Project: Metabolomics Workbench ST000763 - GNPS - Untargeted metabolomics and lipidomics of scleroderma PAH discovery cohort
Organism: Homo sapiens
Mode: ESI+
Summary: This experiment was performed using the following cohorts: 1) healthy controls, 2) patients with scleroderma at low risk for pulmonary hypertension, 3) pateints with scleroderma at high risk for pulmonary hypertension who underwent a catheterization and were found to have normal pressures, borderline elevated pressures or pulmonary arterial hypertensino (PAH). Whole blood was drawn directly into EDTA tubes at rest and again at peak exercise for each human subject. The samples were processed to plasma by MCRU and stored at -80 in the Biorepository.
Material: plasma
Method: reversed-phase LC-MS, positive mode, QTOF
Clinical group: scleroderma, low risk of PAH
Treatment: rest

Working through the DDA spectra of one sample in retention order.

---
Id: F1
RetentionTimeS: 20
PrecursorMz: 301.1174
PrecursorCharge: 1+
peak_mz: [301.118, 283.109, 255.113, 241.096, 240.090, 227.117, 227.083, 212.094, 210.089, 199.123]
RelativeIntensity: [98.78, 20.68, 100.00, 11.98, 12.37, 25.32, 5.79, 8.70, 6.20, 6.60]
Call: Likely formula C16H16N2O4 ([M+H]+, ion C16H17N2O4+). Estimated probability 0.90.
Annotated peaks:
- 199.123 = C13H15N2+
- 227.083 = C13H11N2O2+ loss of C3H6O2
- 227.117 = C14H15N2O+ loss of C2H2O3
- 240.090 = C14H12N2O2+•
- 241.096 = C14H13N2O2+ loss of C2H4O2
- 255.113 = C15H15N2O2+ loss of CH2O2
- 283.109 = C16H15N2O3+ loss of H2O
- 301.118 = precursor

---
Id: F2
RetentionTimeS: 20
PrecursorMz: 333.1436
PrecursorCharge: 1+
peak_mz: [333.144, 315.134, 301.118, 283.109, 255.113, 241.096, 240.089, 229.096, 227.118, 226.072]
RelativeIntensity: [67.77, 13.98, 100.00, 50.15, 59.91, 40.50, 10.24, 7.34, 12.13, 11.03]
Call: Likely formula C17H20N2O5 ([M+H]+, ion C17H21N2O5+). Estimated probability 0.92.
Annotated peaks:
- 226.072 = C10H12NO5+
- 227.118 = C14H15N2O+
- 240.089 = C14H12N2O2+•
- 241.096 = C14H13N2O2+ loss of C3H8O3
- 255.113 = C15H15N2O2+ loss of C2H6O3
- 283.109 = C16H15N2O3+ loss of CH6O2
- 301.118 = C16H17N2O4+ loss of CH4O
- 315.134 = C17H19N2O4+ loss of H2O
- 333.144 = precursor

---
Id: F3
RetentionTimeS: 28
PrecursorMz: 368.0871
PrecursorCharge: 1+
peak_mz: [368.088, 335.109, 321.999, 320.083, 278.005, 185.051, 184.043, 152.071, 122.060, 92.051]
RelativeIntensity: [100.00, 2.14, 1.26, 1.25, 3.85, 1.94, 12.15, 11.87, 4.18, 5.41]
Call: Putatively Pantoprazole sulfide (C16H15F2N3O3S, [M+H]+): COc1ccnc(CSc2nc3cc(OC(F)F)ccc3[nH]2)c1OC.
Annotated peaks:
- 92.051 = C3H7FNO+
- 185.051 = C11H6FN2+
- 320.083 = C15H12F2N3O3+ loss of CH4S
- 335.109 = C16H15F2N3O3+•
- 368.088 = precursor

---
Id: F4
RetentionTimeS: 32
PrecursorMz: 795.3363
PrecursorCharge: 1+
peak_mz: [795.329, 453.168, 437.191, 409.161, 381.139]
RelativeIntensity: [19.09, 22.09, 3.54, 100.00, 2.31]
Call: The ion is C44H52NaO12+. Estimated probability 0.96.

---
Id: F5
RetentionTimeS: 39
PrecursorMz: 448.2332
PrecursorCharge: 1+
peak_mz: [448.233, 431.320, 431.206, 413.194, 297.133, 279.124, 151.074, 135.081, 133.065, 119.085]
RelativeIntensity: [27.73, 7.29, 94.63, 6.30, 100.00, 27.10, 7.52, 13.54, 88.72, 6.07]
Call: Likely formula C24H30O7 ([M+NH4]+, ion C24H34NO7+). Estimated probability 0.97.
Annotated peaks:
- 119.085 = C9H11+
- 133.065 = C9H9O+
- 135.081 = C9H11O+
- 279.124 = C15H19O5+
- 297.133 = C15H21O6+
- 413.194 = C24H29O6+ loss of H2O + NH3
- 431.206 = C24H31O7+ loss of NH3
- 448.233 = precursor

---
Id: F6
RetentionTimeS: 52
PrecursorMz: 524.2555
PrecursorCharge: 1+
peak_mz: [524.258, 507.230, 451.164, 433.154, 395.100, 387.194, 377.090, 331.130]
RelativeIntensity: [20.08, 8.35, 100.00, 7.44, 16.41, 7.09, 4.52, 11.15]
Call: Formula only (level 4): ion C25H31FN9O3+; adduct uncertain.
Annotated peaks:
- 395.100 = C17H12FN8O3+
- 451.164 = C21H20FN8O3+ loss of C4H11N
- 507.230 = C25H28FN8O3+ loss of NH3
- 524.258 = precursor

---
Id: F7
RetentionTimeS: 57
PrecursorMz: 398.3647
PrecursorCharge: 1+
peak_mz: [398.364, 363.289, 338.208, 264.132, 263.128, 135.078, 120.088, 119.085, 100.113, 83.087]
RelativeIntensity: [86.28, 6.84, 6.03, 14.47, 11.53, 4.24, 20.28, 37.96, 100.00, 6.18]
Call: The ion is C24H48NO3+. Estimated probability 0.98.
Annotated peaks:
- 100.113 = C6H14N+
- 119.085 = C9H11+
- 398.364 = precursor

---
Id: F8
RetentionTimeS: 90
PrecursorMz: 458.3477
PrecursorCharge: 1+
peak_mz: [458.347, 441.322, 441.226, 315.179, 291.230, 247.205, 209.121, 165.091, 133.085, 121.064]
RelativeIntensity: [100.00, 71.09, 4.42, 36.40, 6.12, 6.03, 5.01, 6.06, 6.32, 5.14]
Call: Likely formula C25H44O6 ([M+NH4]+, ion C25H48NO6+). Class: Benzene and substituted derivatives. Estimated probability 0.96.
Annotated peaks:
- 121.064 = C8H9O+
- 165.091 = C10H13O2+
- 247.205 = C17H27O+
- 315.179 = C16H27O6+
- 441.322 = C25H45O6+ loss of NH3
- 458.347 = precursor
Candidates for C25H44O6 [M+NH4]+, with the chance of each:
- CCCCCCC(C)(C)c1ccc(OCCOCCOCCOCCOCCO)cc1 (50%)
- CCCCCCCCCc1ccc(OCCOCCOCCOCCOCCO)cc1 (6%)
- CCC(C)CCC(CC)c1ccc(OCCOCCOCCOCCOCCO)cc1 (4%)
- CCCCCC(C)(CC)c1ccc(OCCOCCOCCOCCOCCO)cc1 (4%)
- not listed (36%)

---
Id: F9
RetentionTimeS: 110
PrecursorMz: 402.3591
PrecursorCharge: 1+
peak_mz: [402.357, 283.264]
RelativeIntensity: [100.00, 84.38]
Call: The ion is C23H48NO4+. Estimated probability 0.91.
Annotated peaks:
- 283.264 = C18H35O2+
- 402.357 = precursor

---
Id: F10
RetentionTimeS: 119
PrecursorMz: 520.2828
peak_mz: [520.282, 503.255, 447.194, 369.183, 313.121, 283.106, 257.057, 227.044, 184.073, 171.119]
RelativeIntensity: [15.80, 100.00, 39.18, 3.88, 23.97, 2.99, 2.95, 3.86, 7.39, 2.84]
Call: Unknown.

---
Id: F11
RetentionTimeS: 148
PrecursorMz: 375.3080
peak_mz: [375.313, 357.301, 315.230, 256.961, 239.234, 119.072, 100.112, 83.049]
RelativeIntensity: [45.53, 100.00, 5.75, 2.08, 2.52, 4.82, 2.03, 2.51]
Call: No confident match or formula.

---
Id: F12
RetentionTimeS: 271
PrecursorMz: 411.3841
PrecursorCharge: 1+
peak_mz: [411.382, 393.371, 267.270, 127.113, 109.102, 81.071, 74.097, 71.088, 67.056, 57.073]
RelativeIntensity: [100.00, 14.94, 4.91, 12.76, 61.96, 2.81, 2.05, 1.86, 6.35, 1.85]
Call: The ion is C26H51O3+. Class: Fatty Acyls. Estimated probability 1.00.
Annotated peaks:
- 81.071 = C6H9+
- 109.102 = C8H13+
- 127.113 = C8H15O+
- 267.270 = C18H35O+
- 393.371 = C26H49O2+ loss of H2O
- 411.382 = precursor

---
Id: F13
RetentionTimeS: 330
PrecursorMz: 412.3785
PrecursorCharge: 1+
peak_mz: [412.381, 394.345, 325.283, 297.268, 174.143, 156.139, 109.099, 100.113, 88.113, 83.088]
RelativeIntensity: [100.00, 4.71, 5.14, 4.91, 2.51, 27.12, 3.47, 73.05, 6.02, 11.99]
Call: The ion is C25H50NO3+. Estimated probability 0.98.
Annotated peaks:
- 88.113 = C5H14N+
- 100.113 = C6H14N+
- 156.139 = C9H18NO+
- 412.381 = precursor

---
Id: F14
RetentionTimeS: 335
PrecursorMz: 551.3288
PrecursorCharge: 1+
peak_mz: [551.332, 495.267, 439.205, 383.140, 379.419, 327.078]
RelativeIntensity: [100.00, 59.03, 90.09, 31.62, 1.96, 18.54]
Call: The ion is C34H48O4P+. Class: Organic phosphoric acids and derivatives. Estimated probability 0.96.
Annotated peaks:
- 327.078 = C18H16O4P+
- 383.140 = C22H24O4P+
- 439.205 = C26H32O4P+
- 495.267 = C30H40O4P+ loss of C4H8
- 551.332 = precursor

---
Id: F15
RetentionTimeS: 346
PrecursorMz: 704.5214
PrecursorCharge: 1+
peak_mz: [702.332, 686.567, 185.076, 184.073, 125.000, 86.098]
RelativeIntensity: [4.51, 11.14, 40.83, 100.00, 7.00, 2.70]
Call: [M+H]+ of PC 30:1, C38H74NO8P (rule-based lipid annotation). Sum composition; the individual chains are not resolved.
Annotated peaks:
- 125.000 = C2H6O4P+
- 184.073 = C5H15NO4P+

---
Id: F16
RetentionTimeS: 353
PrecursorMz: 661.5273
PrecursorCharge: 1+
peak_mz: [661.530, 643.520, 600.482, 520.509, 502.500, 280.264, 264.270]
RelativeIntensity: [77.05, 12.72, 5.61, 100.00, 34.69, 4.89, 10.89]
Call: Lipid PE-Cer 34:1;O2 (C36H73N2O6P, [M+H]+); chains and positions are not fixed. Estimated probability 0.98.
Annotated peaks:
- 264.270 = C18H34N+
- 280.264 = C18H34NO+
- 502.500 = C34H64NO+
- 520.509 = C34H66NO2+
- 643.520 = C36H72N2O5P+ loss of H2O
- 661.530 = precursor

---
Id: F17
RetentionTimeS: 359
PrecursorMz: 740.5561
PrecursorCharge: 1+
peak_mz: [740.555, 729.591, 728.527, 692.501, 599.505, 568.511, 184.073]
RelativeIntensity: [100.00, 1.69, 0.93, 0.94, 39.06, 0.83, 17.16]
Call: The ion is C42H79NO7P+. Estimated probability 0.91.
Annotated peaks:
- 184.073 = C5H15NO4P+
- 599.505 = C39H67O4+
- 740.555 = precursor

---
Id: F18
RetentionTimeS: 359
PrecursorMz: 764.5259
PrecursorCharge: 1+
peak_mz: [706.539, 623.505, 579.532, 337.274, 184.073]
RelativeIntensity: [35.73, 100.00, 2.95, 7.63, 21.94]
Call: The ion is C43H75NO8P+. Class: Glycerophospholipids. Estimated probability 0.99.
Annotated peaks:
- 184.073 = C5H15NO4P+
- 337.274 = C21H37O3+
- 623.505 = C41H67O4+

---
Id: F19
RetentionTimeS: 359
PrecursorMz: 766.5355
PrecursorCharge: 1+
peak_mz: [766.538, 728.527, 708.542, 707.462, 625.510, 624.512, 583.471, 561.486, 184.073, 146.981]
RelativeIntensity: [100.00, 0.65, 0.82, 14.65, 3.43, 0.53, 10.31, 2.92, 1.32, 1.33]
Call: The ion is C41H78NNaO8P+. Class: Glycerophospholipids. Estimated probability 0.98.
Annotated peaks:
- 146.981 = C2H5NaO4P+
- 707.462 = C38H69NaO8P+ loss of C3H9N
- 728.527 = C40H75NO8P+ loss of CH3Na
- 766.538 = precursor

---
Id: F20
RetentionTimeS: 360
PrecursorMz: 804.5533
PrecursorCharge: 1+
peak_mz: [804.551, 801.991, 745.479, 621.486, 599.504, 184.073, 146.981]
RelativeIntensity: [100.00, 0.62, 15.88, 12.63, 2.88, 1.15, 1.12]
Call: Likely formula C44H80NO8P ([M+Na]+, ion C44H80NNaO8P+). Class: Glycerophospholipids. Estimated probability 0.92.
Annotated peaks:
- 146.981 = C2H5NaO4P+
- 745.479 = C41H71NaO8P+ loss of C3H9N
- 804.551 = precursor

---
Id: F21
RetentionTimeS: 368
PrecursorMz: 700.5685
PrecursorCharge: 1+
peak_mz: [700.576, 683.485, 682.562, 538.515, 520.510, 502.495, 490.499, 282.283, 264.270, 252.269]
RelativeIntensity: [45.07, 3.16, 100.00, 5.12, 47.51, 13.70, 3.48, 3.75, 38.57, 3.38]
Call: Level 3: C40H77NO8 | [M+H]+ | HexCer 18:1;O2/16:0 or isomer. Double-bond positions are not determined. Class: hexosylceramide.
Annotated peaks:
- 252.269 = C17H34N+
- 264.270 = C18H34N+
- 490.499 = C33H64NO+
- 520.510 = C34H66NO2+
- 682.562 = C40H76NO7+ loss of H2O
- 700.576 = precursor

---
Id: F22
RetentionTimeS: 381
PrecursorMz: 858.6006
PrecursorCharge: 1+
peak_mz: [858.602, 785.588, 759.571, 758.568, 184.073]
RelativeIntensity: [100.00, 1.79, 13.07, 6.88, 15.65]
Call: Likely formula C50H84NO8P ([M+H]+, ion C50H85NO8P+). Class: Glycerophospholipids. Estimated probability 0.90.
Annotated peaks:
- 184.073 = C5H15NO4P+
- 759.571 = C46H80O6P+ loss of C4H5NO2
- 785.588 = C48H82O6P+ loss of C2H3NO2
- 858.602 = precursor

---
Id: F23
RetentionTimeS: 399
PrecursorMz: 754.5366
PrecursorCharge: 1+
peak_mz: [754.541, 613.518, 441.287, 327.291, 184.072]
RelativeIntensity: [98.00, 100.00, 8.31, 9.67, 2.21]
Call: Level 3: PE 37:4 | C42H76NO8P | [M+H]+.
Annotated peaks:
- 327.291 = C20H39O3+
- 613.518 = C40H69O4+
- 754.541 = precursor

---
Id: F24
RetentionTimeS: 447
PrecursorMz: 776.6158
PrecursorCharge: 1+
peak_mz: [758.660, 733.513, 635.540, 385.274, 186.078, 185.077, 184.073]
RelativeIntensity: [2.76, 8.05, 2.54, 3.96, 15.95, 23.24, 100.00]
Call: Level 3: PC 35:0 | C43H86NO8P | [M+H]+. Sum composition; the individual chains are not resolved.
Annotated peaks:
- 184.073 = C5H15NO4P+

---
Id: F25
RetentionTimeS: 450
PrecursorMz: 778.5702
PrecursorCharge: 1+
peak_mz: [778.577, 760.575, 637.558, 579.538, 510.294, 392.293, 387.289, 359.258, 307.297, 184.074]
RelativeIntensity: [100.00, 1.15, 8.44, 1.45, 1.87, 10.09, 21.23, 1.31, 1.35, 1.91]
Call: The ion is C45H81NO7P+. Class: Glycerophospholipids. Estimated probability 1.00.
Annotated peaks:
- 184.074 = C5H15NO4P+
- 359.258 = C23H35O3+
- 387.289 = C25H39O3+
- 637.558 = C43H73O3+
- 778.577 = precursor

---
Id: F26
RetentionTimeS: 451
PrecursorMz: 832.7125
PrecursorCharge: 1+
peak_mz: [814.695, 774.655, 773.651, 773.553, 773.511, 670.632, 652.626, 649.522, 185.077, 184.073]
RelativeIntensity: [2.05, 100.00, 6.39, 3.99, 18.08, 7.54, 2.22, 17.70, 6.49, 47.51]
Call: Likely formula C48H98NO7P ([M+H]+, ion C48H99NO7P+). Class: Glycerophospholipids. Estimated probability 0.91.
Annotated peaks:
- 184.073 = C5H15NO4P+

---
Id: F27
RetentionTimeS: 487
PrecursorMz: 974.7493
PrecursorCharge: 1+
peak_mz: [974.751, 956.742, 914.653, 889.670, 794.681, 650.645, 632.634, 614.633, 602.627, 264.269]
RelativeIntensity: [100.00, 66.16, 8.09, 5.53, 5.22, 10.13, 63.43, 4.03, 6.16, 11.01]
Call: Likely formula C54H103NO13 ([M+H]+, ion C54H104NO13+). Class: Sphingolipids. Estimated probability 0.97.
Annotated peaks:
- 264.269 = C18H34N+
- 602.627 = C41H80NO+
- 632.634 = C42H82NO2+
- 650.645 = C42H84NO3+
- 956.742 = C54H102NO12+ loss of H2O
- 974.751 = precursor

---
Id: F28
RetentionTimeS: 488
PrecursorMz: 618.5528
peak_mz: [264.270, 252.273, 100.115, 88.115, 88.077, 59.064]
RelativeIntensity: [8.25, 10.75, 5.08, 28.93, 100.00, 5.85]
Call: No annotation.

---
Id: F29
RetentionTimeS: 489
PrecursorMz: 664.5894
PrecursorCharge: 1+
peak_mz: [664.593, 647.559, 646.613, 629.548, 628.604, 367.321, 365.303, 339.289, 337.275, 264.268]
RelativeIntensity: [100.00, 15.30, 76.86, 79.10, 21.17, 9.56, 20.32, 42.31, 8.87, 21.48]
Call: Precursor ion composition C41H78NO5+; no structure assigned.
Annotated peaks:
- 264.268 = C18H34N+
- 337.275 = C21H37O3+
- 339.289 = C21H39O3+
- 365.303 = C23H41O3+
- 367.321 = C23H43O3+
- 629.548 = C41H73O4+ loss of H2O + NH3
- 647.559 = C41H75O5+ loss of NH3
- 664.593 = precursor

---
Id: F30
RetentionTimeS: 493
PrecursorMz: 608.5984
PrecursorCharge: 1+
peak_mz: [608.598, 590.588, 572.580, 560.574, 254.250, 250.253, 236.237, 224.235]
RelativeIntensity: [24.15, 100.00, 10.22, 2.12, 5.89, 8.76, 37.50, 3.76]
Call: The ion is C39H78NO3+. Class: Sphingolipids. Estimated probability 1.00.
Annotated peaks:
- 236.237 = C16H30N+
- 250.253 = C17H32N+
- 254.250 = C16H32NO+
- 572.580 = C39H74NO+ loss of 2 H2O
- 590.588 = C39H76NO2+ loss of H2O
- 608.598 = precursor

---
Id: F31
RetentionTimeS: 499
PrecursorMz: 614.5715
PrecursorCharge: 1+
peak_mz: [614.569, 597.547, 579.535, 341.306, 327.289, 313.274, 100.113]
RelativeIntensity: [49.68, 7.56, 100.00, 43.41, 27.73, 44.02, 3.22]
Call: diacylglycerol; DG 34:0; C37H72O5; [M+NH4]+.
Annotated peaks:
- 313.274 = C19H37O3+
- 327.289 = C20H39O3+
- 341.306 = C21H41O3+
- 579.535 = C37H71O4+ loss of H2O + NH3
- 597.547 = C37H73O5+ loss of NH3
- 614.569 = precursor

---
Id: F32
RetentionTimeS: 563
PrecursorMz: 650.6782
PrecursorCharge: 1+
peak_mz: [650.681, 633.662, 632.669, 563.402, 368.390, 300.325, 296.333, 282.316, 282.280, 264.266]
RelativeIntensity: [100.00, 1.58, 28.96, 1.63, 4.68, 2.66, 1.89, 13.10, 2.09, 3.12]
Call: Likely formula C43H87NO2 ([M+H]+, ion C43H88NO2+). Class: Sphingolipids. Estimated probability 0.94.
Annotated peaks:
- 282.280 = C18H36NO+
- 282.316 = C19H40N+
- 296.333 = C20H42N+
- 300.325 = C19H42NO+
- 368.390 = C24H50NO+
- 632.669 = C43H86NO+ loss of H2O
- 650.681 = precursor
Candidates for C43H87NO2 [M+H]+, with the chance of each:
- CCCCCCCCCCCCCCCCCCCCCCCC(=O)NC(CC)C(O)CCCCCCCCCCCCCCC (in silico) (8%)
- CCCCCCCCCCCCCCCCCCCCCCCC(=O)NC(C)C(O)CCCCCCCCCCCCCCCC (in silico) (7%)
- not listed (85%)

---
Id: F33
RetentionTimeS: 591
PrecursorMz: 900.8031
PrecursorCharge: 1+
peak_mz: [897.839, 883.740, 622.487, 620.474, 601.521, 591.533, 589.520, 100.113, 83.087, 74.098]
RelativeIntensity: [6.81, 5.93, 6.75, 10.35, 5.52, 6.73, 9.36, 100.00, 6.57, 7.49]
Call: The ion is C57H106NO6+. Class: Glycerolipids. Estimated probability 0.94.
Annotated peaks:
- 589.520 = C38H69O4+
- 591.533 = C38H71O4+
- 601.521 = C39H69O4+

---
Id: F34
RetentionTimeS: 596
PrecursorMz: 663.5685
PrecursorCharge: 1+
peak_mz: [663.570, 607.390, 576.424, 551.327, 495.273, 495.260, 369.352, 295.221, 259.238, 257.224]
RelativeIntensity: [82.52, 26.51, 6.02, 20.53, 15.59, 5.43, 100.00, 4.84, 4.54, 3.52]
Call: Likely formula C45H74O3 ([M+H]+, ion C45H75O3+). Class: Steroids and steroid derivatives. Estimated probability 0.92.
Annotated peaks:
- 369.352 = C27H45+
- 663.570 = precursor

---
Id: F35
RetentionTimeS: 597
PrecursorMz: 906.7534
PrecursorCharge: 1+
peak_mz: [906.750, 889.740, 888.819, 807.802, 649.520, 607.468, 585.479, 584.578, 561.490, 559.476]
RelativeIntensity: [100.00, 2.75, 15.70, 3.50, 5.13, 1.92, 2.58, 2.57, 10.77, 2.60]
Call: [M+NH4]+ of TG 55:8, C58H96O6 (rule-based lipid annotation).
Annotated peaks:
- 559.476 = C39H61NO+•
- 561.490 = C36H65O4+
- 584.578 = C40H74NO+
- 585.479 = C37H63NO4+•
- 649.520 = C43H69O4+
- 906.750 = precursor

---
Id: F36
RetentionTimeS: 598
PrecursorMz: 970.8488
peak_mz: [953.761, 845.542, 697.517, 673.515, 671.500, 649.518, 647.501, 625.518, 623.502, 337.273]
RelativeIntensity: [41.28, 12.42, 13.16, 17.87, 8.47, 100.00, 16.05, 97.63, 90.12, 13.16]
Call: Unknown.

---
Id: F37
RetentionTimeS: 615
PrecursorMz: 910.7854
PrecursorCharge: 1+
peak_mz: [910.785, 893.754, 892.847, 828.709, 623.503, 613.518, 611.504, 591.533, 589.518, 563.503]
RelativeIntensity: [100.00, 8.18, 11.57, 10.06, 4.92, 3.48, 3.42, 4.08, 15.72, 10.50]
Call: The ion is C58H104NO6+. Class: Glycerolipids. Estimated probability 0.99.
Annotated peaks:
- 563.503 = C36H67O4+
- 589.518 = C38H69O4+
- 591.533 = C38H71O4+
- 611.504 = C40H67O4+
- 613.518 = C40H69O4+
- 623.503 = C41H67O4+
- 828.709 = C52H94NO6+ loss of C6H10
- 910.785 = precursor
